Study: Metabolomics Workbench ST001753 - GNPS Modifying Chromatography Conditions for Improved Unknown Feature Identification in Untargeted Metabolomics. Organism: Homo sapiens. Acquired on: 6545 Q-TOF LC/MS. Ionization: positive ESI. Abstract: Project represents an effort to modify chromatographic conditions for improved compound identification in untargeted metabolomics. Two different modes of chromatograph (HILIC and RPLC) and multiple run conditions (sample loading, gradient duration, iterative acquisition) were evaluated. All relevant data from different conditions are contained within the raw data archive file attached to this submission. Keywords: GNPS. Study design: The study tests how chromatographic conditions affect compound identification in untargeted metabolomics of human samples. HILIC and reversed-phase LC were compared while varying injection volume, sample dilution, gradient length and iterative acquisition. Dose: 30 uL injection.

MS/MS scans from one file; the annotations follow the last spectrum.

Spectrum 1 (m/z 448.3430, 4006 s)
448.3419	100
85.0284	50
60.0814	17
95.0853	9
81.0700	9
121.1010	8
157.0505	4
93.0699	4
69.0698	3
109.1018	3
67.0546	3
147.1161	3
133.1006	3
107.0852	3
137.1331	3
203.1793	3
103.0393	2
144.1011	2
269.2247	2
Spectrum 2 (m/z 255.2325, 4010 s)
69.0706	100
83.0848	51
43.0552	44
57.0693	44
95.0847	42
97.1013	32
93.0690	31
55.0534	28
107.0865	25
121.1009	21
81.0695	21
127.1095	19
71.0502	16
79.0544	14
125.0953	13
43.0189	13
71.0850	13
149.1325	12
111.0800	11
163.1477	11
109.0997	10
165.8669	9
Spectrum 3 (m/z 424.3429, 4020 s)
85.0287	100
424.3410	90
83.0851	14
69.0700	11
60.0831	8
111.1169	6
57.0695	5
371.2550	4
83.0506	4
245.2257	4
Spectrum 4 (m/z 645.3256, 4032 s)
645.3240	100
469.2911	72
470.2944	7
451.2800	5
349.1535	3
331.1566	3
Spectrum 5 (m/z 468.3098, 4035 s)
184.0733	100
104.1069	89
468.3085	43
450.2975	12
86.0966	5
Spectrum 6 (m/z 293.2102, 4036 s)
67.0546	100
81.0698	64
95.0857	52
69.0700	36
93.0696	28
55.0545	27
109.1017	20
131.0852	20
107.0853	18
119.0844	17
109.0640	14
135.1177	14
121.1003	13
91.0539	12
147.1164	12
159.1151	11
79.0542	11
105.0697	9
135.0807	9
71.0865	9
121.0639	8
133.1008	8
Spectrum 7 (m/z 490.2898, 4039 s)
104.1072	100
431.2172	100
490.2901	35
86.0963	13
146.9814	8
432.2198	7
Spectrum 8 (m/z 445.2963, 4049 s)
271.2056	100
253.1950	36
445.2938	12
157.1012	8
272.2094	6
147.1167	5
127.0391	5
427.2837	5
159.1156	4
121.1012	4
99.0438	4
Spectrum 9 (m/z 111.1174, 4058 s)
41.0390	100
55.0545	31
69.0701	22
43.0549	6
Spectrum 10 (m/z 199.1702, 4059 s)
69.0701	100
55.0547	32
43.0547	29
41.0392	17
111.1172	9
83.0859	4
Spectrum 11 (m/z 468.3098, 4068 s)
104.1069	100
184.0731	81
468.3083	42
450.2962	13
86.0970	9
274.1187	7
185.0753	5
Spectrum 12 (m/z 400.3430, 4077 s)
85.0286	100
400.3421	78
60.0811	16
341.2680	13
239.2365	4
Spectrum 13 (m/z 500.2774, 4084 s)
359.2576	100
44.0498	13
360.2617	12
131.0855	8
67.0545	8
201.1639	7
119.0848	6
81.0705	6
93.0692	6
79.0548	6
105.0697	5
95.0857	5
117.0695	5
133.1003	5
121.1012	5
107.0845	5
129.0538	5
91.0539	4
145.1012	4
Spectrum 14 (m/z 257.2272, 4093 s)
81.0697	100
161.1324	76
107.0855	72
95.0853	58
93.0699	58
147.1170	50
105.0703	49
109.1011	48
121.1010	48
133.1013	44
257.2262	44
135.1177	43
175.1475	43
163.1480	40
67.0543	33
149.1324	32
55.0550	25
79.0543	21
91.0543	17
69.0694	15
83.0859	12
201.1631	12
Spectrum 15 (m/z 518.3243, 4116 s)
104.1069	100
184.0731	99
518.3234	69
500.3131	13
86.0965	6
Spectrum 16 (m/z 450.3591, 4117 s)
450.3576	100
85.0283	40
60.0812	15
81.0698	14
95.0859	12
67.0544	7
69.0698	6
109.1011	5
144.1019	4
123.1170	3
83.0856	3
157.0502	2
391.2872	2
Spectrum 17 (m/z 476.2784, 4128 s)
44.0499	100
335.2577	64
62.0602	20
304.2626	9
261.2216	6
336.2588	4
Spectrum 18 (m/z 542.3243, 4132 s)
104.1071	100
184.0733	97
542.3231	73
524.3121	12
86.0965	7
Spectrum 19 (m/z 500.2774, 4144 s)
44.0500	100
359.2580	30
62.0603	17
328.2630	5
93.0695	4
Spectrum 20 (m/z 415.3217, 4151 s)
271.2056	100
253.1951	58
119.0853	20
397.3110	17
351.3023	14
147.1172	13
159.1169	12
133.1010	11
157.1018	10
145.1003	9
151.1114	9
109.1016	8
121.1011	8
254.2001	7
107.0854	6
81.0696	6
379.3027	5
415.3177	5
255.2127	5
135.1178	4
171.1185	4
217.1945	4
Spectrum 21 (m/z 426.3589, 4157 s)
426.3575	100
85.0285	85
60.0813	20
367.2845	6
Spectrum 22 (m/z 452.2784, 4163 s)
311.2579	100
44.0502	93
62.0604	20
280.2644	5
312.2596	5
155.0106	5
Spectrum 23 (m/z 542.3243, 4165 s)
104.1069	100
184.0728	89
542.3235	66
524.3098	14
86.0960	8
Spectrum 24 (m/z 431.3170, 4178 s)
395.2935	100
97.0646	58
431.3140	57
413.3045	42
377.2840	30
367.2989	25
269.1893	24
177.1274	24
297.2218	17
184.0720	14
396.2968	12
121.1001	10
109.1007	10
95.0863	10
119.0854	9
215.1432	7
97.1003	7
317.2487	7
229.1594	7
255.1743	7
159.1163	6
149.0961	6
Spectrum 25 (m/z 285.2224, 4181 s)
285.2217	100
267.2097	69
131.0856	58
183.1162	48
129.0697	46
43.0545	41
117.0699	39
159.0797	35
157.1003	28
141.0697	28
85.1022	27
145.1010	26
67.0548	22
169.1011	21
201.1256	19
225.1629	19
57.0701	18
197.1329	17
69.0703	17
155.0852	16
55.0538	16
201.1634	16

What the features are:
1 (448.3430): [M+H]+ of CAR 20:4, C27H45NO4; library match, given at the level the spectrum supports. Belongs to acylcarnitine.
Annotated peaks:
  m/z 60.0814 C3H10N+
  m/z 67.0546 C5H7+
  m/z 69.0698 C5H9+
  m/z 81.0700 C6H9+
  m/z 85.0284 C4H5O2+
  m/z 93.0699 C7H9+
  m/z 95.0853 C7H11+
  m/z 107.0852 C8H11+
  m/z 109.1018 C8H13+
  m/z 121.1010 C9H13+
  m/z 133.1006 C10H13+
  m/z 144.1011 C7H14NO2+
  m/z 147.1161 C11H15+
  m/z 203.1793 C15H23+
  m/z 448.3419 C27H46NO4+ (precursor)
2 (255.2325): Ion formula C16H31O2+; adduct and structure open.
Annotated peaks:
  m/z 43.0552 C3H7+
  m/z 55.0534 C4H7+
  m/z 57.0693 C4H9+
  m/z 69.0706 C5H9+
  m/z 71.0850 C5H11+
  m/z 79.0544 C6H7+
  m/z 81.0695 C6H9+
  m/z 83.0848 C6H11+
  m/z 93.0690 C7H9+
  m/z 95.0847 C7H11+
  m/z 97.1013 C7H13+
  m/z 111.0800 C7H11O+
  m/z 121.1009 C9H13+
  m/z 125.0953 C8H13O+
3 (424.3429): Ion formula C25H46NO4+; adduct and structure open. Class: Fatty Acyls.
Annotated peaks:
  m/z 57.0695 C4H9+
  m/z 69.0700 C5H9+
  m/z 83.0851 C6H11+
  m/z 85.0287 C4H5O2+
  m/z 111.1169 C8H15+
  m/z 245.2257 C18H29+
  m/z 424.3410 C25H46NO4+ (precursor)
4 (645.3256): Likely formula C33H50O11 ([M+Na]+, ion C33H50NaO11+).
Annotated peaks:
  m/z 451.2800 C27H40NaO4+
  m/z 469.2911 C27H42NaO5+
  m/z 645.3240 C33H50NaO11+ (precursor)
5 (468.3098): lysophosphatidylcholine; LPC 14:0; C22H46NO7P; [M+H]+.
Annotated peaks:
  m/z 86.0966 C5H12N+
  m/z 104.1069 C5H14NO+
  m/z 184.0733 C5H15NO4P+
  m/z 450.2975 C22H45NO6P+ (loss of H2O)
  m/z 468.3085 C22H47NO7P+ (precursor)
6 (293.2102): Ion formula C18H29O3+; adduct and structure open. Class: Fatty Acyls.
Annotated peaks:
  m/z 55.0545 C4H7+
  m/z 67.0546 C5H7+
  m/z 69.0700 C5H9+
  m/z 79.0542 C6H7+
  m/z 81.0698 C6H9+
  m/z 91.0539 C7H7+
  m/z 93.0696 C7H9+
  m/z 95.0857 C7H11+
  m/z 105.0697 C8H9+
  m/z 107.0853 C8H11+
  m/z 109.0640 C7H9O+
  m/z 109.1017 C8H13+
  m/z 121.0639 C8H9O+
  m/z 121.1003 C9H13+
  m/z 131.0852 C10H11+
  m/z 133.1008 C10H13+
  m/z 135.0807 C9H11O+
  m/z 135.1177 C10H15+
  m/z 147.1164 C11H15+
7 (490.2898): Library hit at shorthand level: LPC 14:0 | C22H46NO7P | [M+Na]+. Branching and the place of the chain on the backbone are not determined.
Annotated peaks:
  m/z 86.0963 C5H12N+
  m/z 104.1072 C5H14NO+
  m/z 146.9814 C2H5NaO4P+
  m/z 431.2172 C19H37NaO7P+ (loss of C3H9N)
  m/z 490.2901 C22H46NNaO7P+ (precursor)
8 (445.2963): Ion formula C27H41O5+; adduct and structure open. Class: Steroids and steroid derivatives.
Annotated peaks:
  m/z 99.0438 C5H7O2+
  m/z 121.1012 C9H13+
  m/z 127.0391 C6H7O3+
  m/z 147.1167 C11H15+
  m/z 157.1012 C12H13+
  m/z 253.1950 C19H25+
  m/z 271.2056 C19H27O+
  m/z 427.2837 C27H39O4+ (loss of H2O)
  m/z 445.2938 C27H41O5+ (precursor)
9 (111.1174): Ion formula C8H15+; adduct and structure open.
Annotated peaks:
  m/z 41.0390 C3H5+ (loss of C5H10)
  m/z 43.0549 C3H7+ (loss of C5H8)
  m/z 55.0545 C4H7+ (loss of C4H8)
  m/z 69.0701 C5H9+ (loss of C3H6)
10 (199.1702): Ion formula C12H23O2+; adduct and structure open.
Annotated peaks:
  m/z 41.0392 C3H5+
  m/z 43.0547 C3H7+
  m/z 55.0547 C4H7+
  m/z 69.0701 C5H9+
  m/z 83.0859 C6H11+
  m/z 111.1172 C8H15+ (loss of C4H8O2)
11 (468.3098): [M+H]+ of LPC 14:0, C22H46NO7P (rule-based lipid annotation).
Annotated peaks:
  m/z 86.0970 C5H12N+
  m/z 104.1069 C5H14NO+
  m/z 184.0731 C5H15NO4P+
  m/z 450.2962 C22H45NO6P+ (loss of H2O)
  m/z 468.3083 C22H47NO7P+ (precursor)
12 (400.3430): Ion formula C23H46NO4+; adduct and structure open. Class: Fatty Acyls.
Annotated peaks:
  m/z 60.0811 C3H10N+
  m/z 85.0286 C4H5O2+
  m/z 239.2365 C16H31O+
  m/z 341.2680 C20H37O4+ (loss of C3H9N)
  m/z 400.3421 C23H46NO4+ (precursor)
13 (500.2774): Fragments are those of a lysophosphatidylethanolamine. Mass fits LPE 20:5, C25H42NO7P, as [M+H]+. Double-bond position and branching are not determined.
Annotated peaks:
  m/z 44.0498 C2H6N+
  m/z 67.0545 C5H7+
  m/z 79.0548 C6H7+
  m/z 81.0705 C6H9+
  m/z 91.0539 C7H7+
  m/z 93.0692 C7H9+
  m/z 95.0857 C7H11+
  m/z 105.0697 C8H9+
  m/z 107.0845 C8H11+
  m/z 117.0695 C9H9+
  m/z 119.0848 C9H11+
  m/z 121.1012 C9H13+
  m/z 129.0538 C6H9O3+
  m/z 131.0855 C10H11+
  m/z 133.1003 C10H13+
  m/z 145.1012 C11H13+
  m/z 201.1639 C15H21+
  m/z 359.2576 C23H35O3+
14 (257.2272): Ion formula C19H29+; adduct and structure open. Class: Steroids and steroid derivatives.
Possible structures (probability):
  Androstane-3,17-diol, CC12CCC3C(CCC4CC(O)CCC43C)C1CCC2O as [M+H-2H2O]+ 0.17
  CC12CCCC1C1CC=C3CC(O)CCC3(C)C1CC2 as [M+H-H2O]+ 0.09
  CC12CCCC=C1CCC1C2CCC2(C)C(O)CCC12 as [M+H-H2O]+ 0.09
  other 0.65
Annotated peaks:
  m/z 55.0550 C4H7+
  m/z 67.0543 C5H7+
  m/z 69.0694 C5H9+
  m/z 79.0543 C6H7+
  m/z 81.0697 C6H9+
  m/z 83.0859 C6H11+
  m/z 91.0543 C7H7+
  m/z 93.0699 C7H9+
  m/z 95.0853 C7H11+
  m/z 105.0703 C8H9+
  m/z 107.0855 C8H11+
  m/z 109.1011 C8H13+
  m/z 121.1010 C9H13+
  m/z 133.1013 C10H13+
  m/z 135.1177 C10H15+
  m/z 147.1170 C11H15+
  m/z 149.1324 C11H17+
  m/z 161.1324 C12H17+ (loss of C7H12)
  m/z 163.1480 C12H19+ (loss of C7H10)
  m/z 175.1475 C13H19+ (loss of C6H10)
  m/z 201.1631 C15H21+ (loss of C4H8)
  m/z 257.2262 C19H29+ (precursor)
15 (518.3243): [M+H]+ of LPC 18:3, C26H48NO7P (rule-based lipid annotation).
Annotated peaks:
  m/z 86.0965 C5H12N+
  m/z 104.1069 C5H14NO+
  m/z 184.0731 C5H15NO4P+
  m/z 500.3131 C26H47NO6P+ (loss of H2O)
  m/z 518.3234 C26H49NO7P+ (precursor)
16 (450.3591): [M+H]+ of CAR 20:3, C27H47NO4 (rule-based lipid annotation).
Annotated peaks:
  m/z 60.0812 C3H10N+
  m/z 67.0544 C5H7+
  m/z 69.0698 C5H9+
  m/z 81.0698 C6H9+
  m/z 83.0856 C6H11+
  m/z 85.0283 C4H5O2+
  m/z 95.0859 C7H11+
  m/z 109.1011 C8H13+
  m/z 123.1170 C9H15+
  m/z 144.1019 C7H14NO2+
  m/z 157.0502 C7H9O4+
  m/z 450.3576 C27H48NO4+ (precursor)
17 (476.2784): LPE 18:3, C23H42NO7P, [M+H]+; lysophosphatidylethanolamine by its class-specific fragments. Double-bond position and branching are not determined.
Annotated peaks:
  m/z 44.0499 C2H6N+
  m/z 62.0602 C2H8NO+
  m/z 261.2216 C18H29O+
  m/z 304.2626 C20H34NO+
  m/z 335.2577 C21H35O3+
18 (542.3243): lysophosphatidylcholine; LPC 20:5; C28H48NO7P; [M+H]+.
Annotated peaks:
  m/z 86.0965 C5H12N+
  m/z 104.1071 C5H14NO+
  m/z 184.0733 C5H15NO4P+
  m/z 524.3121 C28H47NO6P+ (loss of H2O)
  m/z 542.3231 C28H49NO7P+ (precursor)
19 (500.2774): [M+H]+ of LPE 20:5, C25H42NO7P (rule-based lipid annotation).
Annotated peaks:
  m/z 44.0500 C2H6N+
  m/z 62.0603 C2H8NO+
  m/z 93.0695 C7H9+
  m/z 328.2630 C22H34NO+
  m/z 359.2580 C23H35O3+
20 (415.3217): Likely formula C27H42O3 ([M+H]+, ion C27H43O3+).
Possible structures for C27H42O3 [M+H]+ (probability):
  Pseudodiosgenin, CC1=C(CCC(C)CO)OC2CC3C4CC=C5CC(O)CCC5(C)C4CCC3(C)C12 0.29
  diosgenin, CC1CCC2(OC1)OC1CC3C4CC=C5CC(O)CCC5(C)C4CCC3(C)C1C2C 0.17
  CC(C)CCCC1C(=O)OCC23CCC4C(CC=C5CC(O)CCC54C)C2CCC13 0.14
  CC1CCC2(OC1)OC1CC3C4CC=C5CC(O)CCC5(C)C4CCC3C1(C)C2C 0.04
  other 0.36
Annotated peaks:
  m/z 81.0696 C6H9+
  m/z 107.0854 C8H11+
  m/z 109.1016 C8H13+
  m/z 119.0853 C9H11+
  m/z 121.1011 C9H13+
  m/z 133.1010 C10H13+
  m/z 145.1003 C11H13+
  m/z 147.1172 C11H15+
  m/z 151.1114 C10H15O+
  m/z 157.1018 C12H13+
  m/z 159.1169 C12H15+
  m/z 217.1945 C16H25+
  m/z 253.1951 C19H25+
  m/z 271.2056 C19H27O+
  m/z 397.3110 C27H41O2+ (loss of H2O)
  m/z 415.3177 C27H43O3+ (precursor)
21 (426.3589): Ion formula C25H48NO4+; adduct and structure open. Class: Fatty Acyls.
Annotated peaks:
  m/z 60.0813 C3H10N+
  m/z 85.0285 C4H5O2+
  m/z 367.2845 C22H39O4+ (loss of C3H9N)
  m/z 426.3575 C25H48NO4+ (precursor)
22 (452.2784): [M+H]+ of LPE 16:1, C21H42NO7P (rule-based lipid annotation).
Annotated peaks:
  m/z 44.0502 C2H6N+
  m/z 62.0604 C2H8NO+
  m/z 155.0106 C3H8O5P+
  m/z 280.2644 C18H34NO+
  m/z 311.2579 C19H35O3+
23 (542.3243): [M+H]+ of LPC 20:5, C28H48NO7P (rule-based lipid annotation).
Annotated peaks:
  m/z 86.0960 C5H12N+
  m/z 104.1069 C5H14NO+
  m/z 184.0728 C5H15NO4P+
  m/z 542.3235 C28H49NO7P+ (precursor)
24 (431.3170): Level 2: C27H42O4 | [M+H]+ | CC(CCCC(C)C1CCC2C3C(O)CC4=CC(=O)CCC4(C)C3CCC12C)C(=O)O.
Annotated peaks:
  m/z 95.0863 C7H11+
  m/z 97.0646 C6H9O+
  m/z 109.1007 C8H13+
  m/z 119.0854 C9H11+
  m/z 121.1001 C9H13+
  m/z 149.0961 C10H13O+
  m/z 159.1163 C12H15+
  m/z 177.1274 C12H17O+
  m/z 215.1432 C15H19O+
  m/z 229.1594 C16H21O+
  m/z 255.1743 C18H23O+
  m/z 269.1893 C19H25O+
  m/z 297.2218 C21H29O+
  m/z 317.2487 C21H33O2+
  m/z 367.2989 C26H39O+ (loss of CH2O2 + H2O)
  m/z 377.2840 C27H37O+ (loss of 3 H2O)
  m/z 395.2935 C27H39O2+ (loss of 2 H2O)
  m/z 413.3045 C27H41O3+ (loss of H2O)
  m/z 431.3140 C27H43O4+ (precursor)
25 (285.2224): Ion formula C20H29O+; adduct and structure open.
Annotated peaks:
  m/z 43.0545 C3H7+
  m/z 55.0538 C4H7+
  m/z 57.0701 C4H9+
  m/z 67.0548 C5H7+
  m/z 69.0703 C5H9+
  m/z 117.0699 C9H9+
  m/z 129.0697 C10H9+
  m/z 131.0856 C10H11+
  m/z 141.0697 C11H9+
  m/z 145.1010 C11H13+
  m/z 155.0852 C12H11+
  m/z 157.1003 C12H13+
  m/z 159.0797 C11H11O+
  m/z 169.1011 C13H13+
  m/z 183.1162 C14H15+
  m/z 197.1329 C15H17+ (loss of C5H12O)
  m/z 201.1634 C15H21+ (loss of C5H8O)
  m/z 225.1629 C17H21+ (loss of C3H8O)
  m/z 267.2097 C20H27+ (loss of H2O)
  m/z 285.2217 C20H29O+ (precursor)
